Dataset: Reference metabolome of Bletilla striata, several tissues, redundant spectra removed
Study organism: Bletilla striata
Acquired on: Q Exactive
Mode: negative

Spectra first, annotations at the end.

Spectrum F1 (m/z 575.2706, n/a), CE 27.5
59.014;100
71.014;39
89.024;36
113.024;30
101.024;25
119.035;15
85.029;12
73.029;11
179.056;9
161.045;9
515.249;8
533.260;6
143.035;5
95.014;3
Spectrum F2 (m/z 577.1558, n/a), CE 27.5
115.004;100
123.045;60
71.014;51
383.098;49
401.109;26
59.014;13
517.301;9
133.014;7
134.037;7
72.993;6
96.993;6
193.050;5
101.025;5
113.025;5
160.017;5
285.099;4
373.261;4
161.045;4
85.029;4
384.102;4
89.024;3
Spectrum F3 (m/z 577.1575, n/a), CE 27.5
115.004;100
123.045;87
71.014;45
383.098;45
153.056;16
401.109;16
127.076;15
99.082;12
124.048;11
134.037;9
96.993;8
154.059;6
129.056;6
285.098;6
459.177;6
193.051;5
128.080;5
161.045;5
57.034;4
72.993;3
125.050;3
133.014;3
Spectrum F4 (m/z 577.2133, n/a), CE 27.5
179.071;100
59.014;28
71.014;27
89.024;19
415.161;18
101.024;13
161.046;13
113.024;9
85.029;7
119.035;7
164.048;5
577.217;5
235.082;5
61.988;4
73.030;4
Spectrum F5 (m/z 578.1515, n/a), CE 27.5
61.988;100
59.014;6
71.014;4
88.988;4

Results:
F1 (575.2706): Likely formula C27H44O13 ([M-H]-, ion C27H43O13-). (p = 0.95).
Peaks:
  59.014: C2H3O2-
  71.014: C3H3O2-
  73.029: C3H5O2-
  85.029: C4H5O2-
  89.024: C3H5O3-
  101.024: C4H5O3-
  113.024: C5H5O3-
  119.035: C4H7O4-
  143.035: C6H7O4-
  161.045: C6H9O5-
  179.056: C6H11O6-
F2 (577.1558): Likely formula C27H30O14 ([M-H]-, ion C27H29O14-). (p = 1.00).
Peaks:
  59.014: C2H3O2-
  71.014: C3H3O2-
  72.993: C2HO3-
  96.993: C4HO3-
  101.025: C4H5O3-
  113.025: C5H5O3-
  115.004: C4H3O4-
  123.045: C7H7O2-
  133.014: C4H5O5-
  193.050: C10H9O4-
  285.099: C13H17O7-
F3 (577.1575): Likely formula C27H30O14 ([M-H]-, ion C27H29O14-).
Peaks:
  71.014: C3H3O2-
  96.993: C4HO3-
  99.082: C6H11O-
  115.004: C4H3O4-
  123.045: C7H7O2-
  127.076: C7H11O2-
  129.056: C6H9O3-
  153.056: C8H9O3-
  161.045: C6H9O5-
  193.051: C10H9O4-
F4 (577.2133): Likely formula C25H38O15 ([M-H]-, ion C25H37O15-).
Peaks:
  59.014: C2H3O2-
  71.014: C3H3O2-
  85.029: C4H5O2-
  89.024: C3H5O3-
  101.024: C4H5O3-
  113.024: C5H5O3-
  119.035: C4H7O4-
  161.046: C6H9O5-
  179.071: C10H11O3-
  577.217: C25H37O15- precursor
F5 (578.1515): Formula only (level 4): ion C26H28NO14-; adduct uncertain.
Peaks:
  59.014: C2H3O2-
  71.014: C3H3O2-
